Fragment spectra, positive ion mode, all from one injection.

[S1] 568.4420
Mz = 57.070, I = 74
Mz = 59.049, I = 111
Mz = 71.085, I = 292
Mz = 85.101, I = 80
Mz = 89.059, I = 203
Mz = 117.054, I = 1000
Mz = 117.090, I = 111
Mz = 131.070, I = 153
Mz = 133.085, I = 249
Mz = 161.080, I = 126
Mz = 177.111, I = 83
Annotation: Ion C29H62NO9+, likely [M+NH4]+ of C29H58O9; structure open. Estimated probability 0.98. Eluted at 10.9 min.
Peaks: 57.070: C4H9+; 59.049: C3H7O+; 71.085: C5H11+; 85.101: C6H13+; 89.059: C4H9O2+; 117.054: C5H9O3+; 117.090: C6H13O2+; 131.070: C6H11O3+; 133.085: C6H13O3+; 161.080: C7H13O4+; 177.111: C8H17O4+

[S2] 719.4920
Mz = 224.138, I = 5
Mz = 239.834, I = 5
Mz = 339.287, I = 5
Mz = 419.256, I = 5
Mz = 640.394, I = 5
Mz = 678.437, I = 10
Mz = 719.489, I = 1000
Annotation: No confident match or formula. Eluted at 10.0 min.

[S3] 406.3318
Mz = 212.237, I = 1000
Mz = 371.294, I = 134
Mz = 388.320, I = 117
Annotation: The ion is C25H44NO3+. Estimated probability 0.99. Eluted at 8.6 min.
Peaks: 212.237: C14H30N+; 371.294: C25H39O2+; 388.320: C25H42NO2+

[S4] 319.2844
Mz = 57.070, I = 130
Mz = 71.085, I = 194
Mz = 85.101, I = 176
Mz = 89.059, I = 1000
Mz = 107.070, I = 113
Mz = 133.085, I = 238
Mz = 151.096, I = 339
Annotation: C18H38O4, seen as [M+H]+. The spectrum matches Triethylene Glycol Monododecyl Ether, C(CCCCCCCCCCC)OCCOCCOCCO (MSI level 2). Branching and double-bond position are not determined by this spectrum. Eluted at 10.2 min.
Peaks: 57.070: C4H9+; 71.085: C5H11+; 85.101: C6H13+; 107.070: C4H11O3+; 151.096: C6H15O4+

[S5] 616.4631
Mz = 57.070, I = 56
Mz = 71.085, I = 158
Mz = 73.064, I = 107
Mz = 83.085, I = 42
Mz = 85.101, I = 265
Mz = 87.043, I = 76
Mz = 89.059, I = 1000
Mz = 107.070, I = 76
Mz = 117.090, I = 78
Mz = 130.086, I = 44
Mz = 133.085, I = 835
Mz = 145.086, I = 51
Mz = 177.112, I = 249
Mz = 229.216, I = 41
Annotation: Level 3: related to the [M+NH4]+ ion of Polidocanol, CCCCCCCCCCCCOCCOCCOCCOCCOCCOCCOCCOCCOCCO, with +O (+15.9949 Da). 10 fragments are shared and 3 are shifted. Ion C30H66NO11+, neutral C30H62O11. Treat the relationship as a lead only. Eluted at 9.4 min.
Peaks: 57.070: C4H9+; 71.085: C5H11+; 73.064: C4H9O+; 83.085: C6H11+; 85.101: C6H13+; 87.043: C4H7O2+; 89.059: C4H9O2+; 107.070: C4H11O3+; 117.090: C6H13O2+; 133.085: C6H13O3+; 177.112: C8H17O4+; 229.216: C14H29O2+

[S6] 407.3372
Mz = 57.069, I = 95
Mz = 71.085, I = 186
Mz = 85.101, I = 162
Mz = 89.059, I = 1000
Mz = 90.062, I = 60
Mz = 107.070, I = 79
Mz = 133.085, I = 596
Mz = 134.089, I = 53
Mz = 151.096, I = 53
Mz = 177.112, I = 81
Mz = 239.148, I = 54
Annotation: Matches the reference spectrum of Laureth-5. Formula C22H46O6, ion [M+H]+, structure C(CCCCCCC)CCCCOCCOCCOCCOCCOCCO. Branching and double-bond position are not determined by this spectrum. (Organooxygen compounds). Eluted at 10.1 min.
Peaks: 57.069: C4H9+; 71.085: C5H11+; 85.101: C6H13+; 151.096: C6H15O4+; 239.148: C10H23O6+

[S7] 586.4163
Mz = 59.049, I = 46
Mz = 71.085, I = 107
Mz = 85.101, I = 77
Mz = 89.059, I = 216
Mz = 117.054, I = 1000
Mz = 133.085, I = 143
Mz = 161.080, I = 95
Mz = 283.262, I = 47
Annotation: Ion C28H60NO11+, likely [M+NH4]+ of C28H56O11; structure open. Class: Carboxylic acids and derivatives. Estimated probability 0.96. Eluted at 9.6 min.
Peaks: 59.049: C3H7O+; 71.085: C5H11+; 85.101: C6H13+; 89.059: C4H9O2+; 117.054: C5H9O3+; 133.085: C6H13O3+; 161.080: C7H13O4+; 283.262: C18H35O2+
Possible structures for C28H56O11 [M+NH4]+ (probability): CCCCCCCCCOCCOCCOCCOCCOCCOCCOCCOCCOCC(=O)OC (in silico) 22%; none of these 78%

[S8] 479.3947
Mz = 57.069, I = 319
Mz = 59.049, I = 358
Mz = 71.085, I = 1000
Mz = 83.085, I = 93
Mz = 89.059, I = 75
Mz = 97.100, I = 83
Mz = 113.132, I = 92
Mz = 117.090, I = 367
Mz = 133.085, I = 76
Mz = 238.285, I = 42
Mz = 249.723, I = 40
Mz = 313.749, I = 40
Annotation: Ion C26H55O7+, likely [M+H]+ of C26H54O7; structure open. Class: Organooxygen compounds. Estimated probability 0.94. Eluted at 10.6 min.
Peaks: 57.069: C4H9+; 59.049: C3H7O+; 71.085: C5H11+; 83.085: C6H11+; 97.100: C7H13+; 113.132: C8H17+; 117.090: C6H13O2+
Possible structures for C26H54O7 [M+H]+ (probability): CCCCCCCCOCC(C)OCC(C)OCC(C)OCC(C)OCC(C)OCC(C)O (in silico) 10%; CCCCC(CC)COCC(C)OCC(C)OCC(C)OCC(C)OCC(C)OCC(C)O (in silico) 7%; CCCCCCCCOC(C)COC(C)COC(C)COC(C)COC(C)COC(C)CO 5%; none of these 78%

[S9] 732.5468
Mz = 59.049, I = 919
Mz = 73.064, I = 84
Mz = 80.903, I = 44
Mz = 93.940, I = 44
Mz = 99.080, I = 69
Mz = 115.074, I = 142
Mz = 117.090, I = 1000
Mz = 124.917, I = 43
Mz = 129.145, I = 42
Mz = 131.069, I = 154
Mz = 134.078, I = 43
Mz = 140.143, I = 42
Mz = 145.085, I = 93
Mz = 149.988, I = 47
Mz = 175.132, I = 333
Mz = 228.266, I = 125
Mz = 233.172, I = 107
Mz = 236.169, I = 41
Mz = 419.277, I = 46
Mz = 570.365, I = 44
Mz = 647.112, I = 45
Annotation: PPG (12), CC(O)COC(C)COC(C)COC(C)COC(C)COC(C)COC(C)COC(C)COC(C)COC(C)COC(C)COC(C)CO; C36H74O13, [M+NH4]+. No standard was run. Class: Organooxygen compounds. Estimated probability 0.90. Eluted at 9.0 min.
Peaks: 59.049: C3H7O+; 73.064: C4H9O+; 99.080: C6H11O+; 115.074: C6H11O2+; 117.090: C6H13O2+; 131.069: C6H11O3+; 145.085: C7H13O3+; 175.132: C9H19O3+
Possible structures for C36H74O13 [M+NH4]+ (probability): PPG (12), CC(O)COC(C)COC(C)COC(C)COC(C)COC(C)COC(C)COC(C)COC(C)COC(C)COC(C)COC(C)CO 90%; none of these 10%

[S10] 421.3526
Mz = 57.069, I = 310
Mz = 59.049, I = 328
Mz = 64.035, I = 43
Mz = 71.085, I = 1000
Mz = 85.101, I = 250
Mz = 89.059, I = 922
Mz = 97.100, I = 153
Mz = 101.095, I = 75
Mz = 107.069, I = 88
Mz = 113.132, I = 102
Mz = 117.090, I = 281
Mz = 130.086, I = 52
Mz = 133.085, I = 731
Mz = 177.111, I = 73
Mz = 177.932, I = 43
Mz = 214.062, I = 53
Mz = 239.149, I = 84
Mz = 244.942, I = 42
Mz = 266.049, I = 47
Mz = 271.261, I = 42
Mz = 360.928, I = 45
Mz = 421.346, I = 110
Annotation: Level 3: related to the [M+H]+ ion of Laureth-5, CCCCCCCCCCCCOCCOCCOCCOCCOCCO, with +CH2 (+14.0157 Da). (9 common, 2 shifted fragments) Ion C23H49O6+, neutral C23H48O6. Suggests one more CH2 (methylated form or homolog). Treat the relationship as a lead only. Eluted at 10.3 min.
Peaks: 57.069: C4H9+; 59.049: C3H7O+; 71.085: C5H11+; 85.101: C6H13+; 97.100: C7H13+; 113.132: C8H17+; 117.090: C6H13O2+; 421.346: precursor

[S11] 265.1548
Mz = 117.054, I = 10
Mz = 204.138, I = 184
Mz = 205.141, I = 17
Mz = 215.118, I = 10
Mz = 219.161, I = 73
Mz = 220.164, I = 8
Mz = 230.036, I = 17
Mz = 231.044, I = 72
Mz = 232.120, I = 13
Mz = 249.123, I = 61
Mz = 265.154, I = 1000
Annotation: The ion is C14H21N2O3+. Estimated probability 0.91. Eluted at 8.5 min.
Peaks: 117.054: C5H9O3+; 204.138: C13H18NO+; 249.123: C13H17N2O3+; 265.154: precursor

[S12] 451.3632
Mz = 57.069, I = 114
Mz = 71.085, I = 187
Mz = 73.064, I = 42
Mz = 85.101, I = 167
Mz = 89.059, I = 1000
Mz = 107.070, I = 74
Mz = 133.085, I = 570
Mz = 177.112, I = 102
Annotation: The ion is C24H51O7+. Estimated probability 1.00. Eluted at 10.2 min.
Peaks: 57.069: C4H9+; 71.085: C5H11+; 73.064: C4H9O+; 85.101: C6H13+; 107.070: C4H11O3+

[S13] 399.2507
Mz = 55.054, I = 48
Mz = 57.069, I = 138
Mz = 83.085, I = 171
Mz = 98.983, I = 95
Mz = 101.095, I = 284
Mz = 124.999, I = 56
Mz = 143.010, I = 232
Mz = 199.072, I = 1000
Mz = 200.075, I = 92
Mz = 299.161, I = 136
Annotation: Level 2: Tri(butoxyethyl)phosphate | C18H39O7P | [M+H]+ | CCCCOCCOP(=O)(OCCOCCCC)OCCOCCCC A positional isomer or stereoisomer could give the same spectrum. Eluted at 9.6 min.
Peaks: 57.069: C4H9+; 83.085: C6H11+; 98.983: H4O4P+; 101.095: C6H13O+; 124.999: C2H6O4P+; 143.010: C2H8O5P+; 199.072: C6H16O5P+; 299.161: C12H28O6P+

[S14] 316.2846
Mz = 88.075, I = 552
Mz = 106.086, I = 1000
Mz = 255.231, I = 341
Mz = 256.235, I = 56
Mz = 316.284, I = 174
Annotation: Ion C18H38NO3+, likely [M+H]+ of C18H37NO3; structure open. Class: Fatty Acyls. Estimated probability 1.00. Eluted at 9.4 min.
Peaks: 88.075: C4H10NO+; 106.086: C4H12NO2+; 255.231: C16H31O2+; 316.284: precursor
Possible structures for C18H37NO3 [M+H]+ (probability): N,N-bis(2-hydroxyethyl)tetradecanamide, CCCCCCCCCCCCCC(=O)N(CCO)CCO 50%; none of these 50%

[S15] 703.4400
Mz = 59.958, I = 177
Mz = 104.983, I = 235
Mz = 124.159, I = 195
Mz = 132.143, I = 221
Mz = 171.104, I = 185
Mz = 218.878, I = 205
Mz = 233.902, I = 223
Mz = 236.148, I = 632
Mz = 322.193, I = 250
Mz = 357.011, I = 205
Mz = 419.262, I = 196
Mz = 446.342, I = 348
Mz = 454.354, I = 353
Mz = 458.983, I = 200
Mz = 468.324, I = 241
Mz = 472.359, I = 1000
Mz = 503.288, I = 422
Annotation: Not annotated. Eluted at 11.5 min.

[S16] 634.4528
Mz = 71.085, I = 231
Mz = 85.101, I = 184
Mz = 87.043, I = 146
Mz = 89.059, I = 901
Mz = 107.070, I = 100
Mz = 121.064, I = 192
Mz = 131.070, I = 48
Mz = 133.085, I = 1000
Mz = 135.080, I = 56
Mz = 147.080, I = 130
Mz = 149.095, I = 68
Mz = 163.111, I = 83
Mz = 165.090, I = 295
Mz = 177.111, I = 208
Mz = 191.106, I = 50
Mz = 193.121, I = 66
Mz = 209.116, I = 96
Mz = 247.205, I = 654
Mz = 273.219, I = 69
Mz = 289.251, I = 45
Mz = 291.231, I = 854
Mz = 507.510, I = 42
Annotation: C33H60O10, seen as [M+NH4]+. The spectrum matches Nonoxynol-9, CCCCCCCCCc1ccc(OCCOCCOCCOCCOCCOCCOCCOCCOCCO)cc1 (MSI level 2). Eluted at 9.9 min.
Peaks: 71.085: C5H11+; 85.101: C6H13+; 87.043: C4H7O2+; 89.059: C4H9O2+; 107.070: C4H11O3+; 121.064: C8H9O+; 131.070: C6H11O3+; 133.085: C6H13O3+; 135.080: C9H11O+; 147.080: C10H11O+; 149.095: C10H13O+; 163.111: C11H15O+; 165.090: C10H13O2+; 177.111: C8H17O4+; 191.106: C12H15O2+; 193.121: C12H17O2+; 209.116: C12H17O3+; 247.205: C17H27O+; 273.219: C19H29O+; 291.231: C19H31O2+

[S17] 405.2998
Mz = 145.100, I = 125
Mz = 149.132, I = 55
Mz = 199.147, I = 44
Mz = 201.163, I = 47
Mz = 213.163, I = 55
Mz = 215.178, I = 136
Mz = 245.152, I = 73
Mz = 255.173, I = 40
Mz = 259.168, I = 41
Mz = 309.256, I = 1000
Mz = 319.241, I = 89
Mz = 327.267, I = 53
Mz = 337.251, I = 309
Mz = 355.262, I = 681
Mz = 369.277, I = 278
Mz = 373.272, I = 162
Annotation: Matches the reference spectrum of methyl (3alpha)-3-hydroxy-12-oxocholan-24-oate. Formula C25H40O4, ion [M+H]+, structure COC(=O)CCC(C)C1CCC2C3CCC4CC(O)CCC4(C)C3CC(=O)C12C. Compound class: Steroids and steroid derivatives. Eluted at 9.5 min.
Peaks: 145.100: C11H13+; 149.132: C11H17+; 199.147: C15H19+; 201.163: C15H21+; 213.163: C16H21+; 215.178: C16H23+; 245.152: C16H21O2+; 259.168: C17H23O2+; 309.256: C23H33+; 319.241: C24H31+; 327.267: C23H35O+; 337.251: C24H33O+; 355.262: C24H35O2+; 369.277: C25H37O2+; 373.272: C24H37O3+

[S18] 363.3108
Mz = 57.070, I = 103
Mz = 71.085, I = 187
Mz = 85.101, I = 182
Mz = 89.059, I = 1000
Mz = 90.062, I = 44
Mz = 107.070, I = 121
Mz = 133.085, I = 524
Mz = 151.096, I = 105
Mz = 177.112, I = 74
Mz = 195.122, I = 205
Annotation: Neutral formula C20H42O5 ([M+H]+); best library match 3,6,9,12-Tetraoxatetracosan-1-ol, SMILES CCCCCCCCCCCCOCCOCCOCCOCCO. Chain isomers are possible. Eluted at 10.2 min.
Peaks: 57.070: C4H9+; 71.085: C5H11+; 85.101: C6H13+; 107.070: C4H11O3+; 151.096: C6H15O4+; 195.122: C8H19O5+

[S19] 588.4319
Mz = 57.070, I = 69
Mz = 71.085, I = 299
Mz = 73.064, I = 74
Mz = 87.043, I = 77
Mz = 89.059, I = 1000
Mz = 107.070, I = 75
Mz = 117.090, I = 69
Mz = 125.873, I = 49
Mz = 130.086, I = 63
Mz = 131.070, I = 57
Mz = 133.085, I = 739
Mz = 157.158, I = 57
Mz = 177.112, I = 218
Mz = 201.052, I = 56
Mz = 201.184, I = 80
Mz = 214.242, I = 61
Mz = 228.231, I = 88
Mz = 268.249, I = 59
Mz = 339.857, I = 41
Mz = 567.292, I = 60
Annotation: Ion C28H62NO11+, likely [M+NH4]+ of C28H58O11; structure open. Class: Organooxygen compounds. Estimated probability 0.95. Eluted at 8.6 min.
Peaks: 57.070: C4H9+; 71.085: C5H11+; 73.064: C4H9O+; 87.043: C4H7O2+; 89.059: C4H9O2+; 107.070: C4H11O3+; 117.090: C6H13O2+; 131.070: C6H11O3+; 133.085: C6H13O3+; 157.158: C10H21O+; 177.112: C8H17O4+; 201.184: C12H25O2+; 228.231: C14H30NO+
Possible structures for C28H58O11 [M+NH4]+ (probability): CCCCCCCCOCCOCCOCCOCCOCCOCCOCCOCCOCCOCCO 50%; CCCCC(CC)COCCOCCOCCOCCOCCOCCOCCOCCOCCOCCO 6%; none of these 44%

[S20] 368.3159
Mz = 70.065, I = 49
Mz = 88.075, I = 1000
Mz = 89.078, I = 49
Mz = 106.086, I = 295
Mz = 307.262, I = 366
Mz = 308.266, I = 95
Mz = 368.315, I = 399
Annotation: [M+H]+ of FA 18:2 amide of diethanolamine, C22H41NO3. Estimated probability 0.93. Eluted at 9.2 min.
Peaks: 70.065: C4H8N+; 88.075: C4H10NO+; 106.086: C4H12NO2+; 307.262: C20H35O2+; 368.315: precursor

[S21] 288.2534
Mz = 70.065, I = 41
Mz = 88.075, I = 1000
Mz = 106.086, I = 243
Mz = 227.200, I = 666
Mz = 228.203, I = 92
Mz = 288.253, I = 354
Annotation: [M+H]+ of C16H33NO3: Lauryl diethanolamide, CCCCCCCCCCCC(=O)N(CCO)CCO, or an isomer much like it. Class: Fatty Acyls. Estimated probability 0.96. Eluted at 8.5 min.
Peaks: 70.065: C4H8N+; 88.075: C4H10NO+; 106.086: C4H12NO2+; 227.200: C14H27O2+; 288.253: precursor
Possible structures for C16H33NO3 [M+H]+ (probability): Lauryl diethanolamide, CCCCCCCCCCCC(=O)N(CCO)CCO 15%; none of these 85%

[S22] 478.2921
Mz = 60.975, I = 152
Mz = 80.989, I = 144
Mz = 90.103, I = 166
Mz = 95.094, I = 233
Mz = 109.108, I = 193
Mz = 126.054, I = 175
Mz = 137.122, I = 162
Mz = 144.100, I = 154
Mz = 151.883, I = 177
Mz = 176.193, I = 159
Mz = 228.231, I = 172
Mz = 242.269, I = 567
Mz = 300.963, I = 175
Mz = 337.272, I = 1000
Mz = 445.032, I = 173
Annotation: Fragments are those of a lysophosphatidylethanolamine. Mass fits LPE 18:2, C23H44NO7P, as [M+H]+. Double-bond position and branching are not determined. Eluted at 9.0 min.
Peaks: 126.054: C6H8NO2+; 144.100: C7H14NO2+; 228.231: C14H30NO+; 337.272: C21H37O3+

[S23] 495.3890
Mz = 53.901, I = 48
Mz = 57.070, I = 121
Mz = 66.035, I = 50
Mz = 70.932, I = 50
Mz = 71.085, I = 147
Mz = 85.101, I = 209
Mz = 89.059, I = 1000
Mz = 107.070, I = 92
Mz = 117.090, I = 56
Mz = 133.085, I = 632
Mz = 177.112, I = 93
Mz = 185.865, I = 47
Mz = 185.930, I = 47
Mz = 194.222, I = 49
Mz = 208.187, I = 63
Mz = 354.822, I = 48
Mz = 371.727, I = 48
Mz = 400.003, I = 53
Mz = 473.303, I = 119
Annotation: Ion C26H55O8+, likely [M+H]+ of C26H54O8; structure open. Estimated probability 0.95. Eluted at 10.1 min.
Peaks: 57.070: C4H9+; 71.085: C5H11+; 85.101: C6H13+; 89.059: C4H9O2+; 107.070: C4H11O3+; 117.090: C6H13O2+; 133.085: C6H13O3+; 177.112: C8H17O4+
Possible structures for C26H54O8 [M+H]+ (probability): Dodecylheptaglycol, CCCCCCCCCCCCOCCOCCOCCOCCOCCOCCOCCO 50%; none of these 50%

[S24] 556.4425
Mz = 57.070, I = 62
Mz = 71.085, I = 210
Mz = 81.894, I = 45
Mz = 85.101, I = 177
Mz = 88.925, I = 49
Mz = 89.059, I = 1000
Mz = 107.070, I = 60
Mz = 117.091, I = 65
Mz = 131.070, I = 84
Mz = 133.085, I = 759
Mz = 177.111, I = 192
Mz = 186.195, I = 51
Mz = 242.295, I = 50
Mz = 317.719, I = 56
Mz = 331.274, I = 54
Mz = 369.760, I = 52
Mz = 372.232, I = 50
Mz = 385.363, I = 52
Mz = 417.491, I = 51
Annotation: Ion C28H62NO9+, likely [M+NH4]+ of C28H58O9; structure open. Class: Organooxygen compounds. Estimated probability 0.96. Eluted at 10.1 min.
Peaks: 57.070: C4H9+; 71.085: C5H11+; 85.101: C6H13+; 89.059: C4H9O2+; 107.070: C4H11O3+; 117.091: C6H13O2+; 131.070: C6H11O3+; 133.085: C6H13O3+; 177.111: C8H17O4+
Possible structures for C28H58O9 [M+NH4]+ (probability): Octaethylene glycol monododecyl ether, CCCCCCCCCCCCOCCOCCOCCOCCOCCOCCOCCOCCO 50%; none of these 50%

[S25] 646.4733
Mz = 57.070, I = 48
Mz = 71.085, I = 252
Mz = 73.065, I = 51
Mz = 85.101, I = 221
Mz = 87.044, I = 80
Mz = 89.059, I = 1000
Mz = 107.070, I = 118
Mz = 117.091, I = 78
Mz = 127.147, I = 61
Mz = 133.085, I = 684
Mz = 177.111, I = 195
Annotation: Ion C31H68NO12+, likely [M+NH4]+ of C31H64O12; structure open. Class: Organooxygen compounds. Estimated probability 0.99. Eluted at 9.0 min.
Peaks: 57.070: C4H9+; 71.085: C5H11+; 73.065: C4H9O+; 85.101: C6H13+; 87.044: C4H7O2+; 89.059: C4H9O2+; 107.070: C4H11O3+; 117.091: C6H13O2+; 127.147: C9H19+; 133.085: C6H13O3+; 177.111: C8H17O4+
Possible structures for C31H64O12 [M+NH4]+ (probability): CCCCCCCCCOCCOCCOCCOCCOCCOCCOCCOCCOCCOCCOCCO 45%; none of these 55%

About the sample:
Source given for the study: environmental samples
Acquired on: LTQ Orbitrap Elite
Sample metadata: setting: river water (Tijuana River); site: Tijuana River; extract: PPL solid-phase extraction; method: LC-MS/MS positive mode, LTQ Orbitrap Elite; material: seawater or river water; latitude and longitude as deposited: 32.55 N, 117.08 W
Title: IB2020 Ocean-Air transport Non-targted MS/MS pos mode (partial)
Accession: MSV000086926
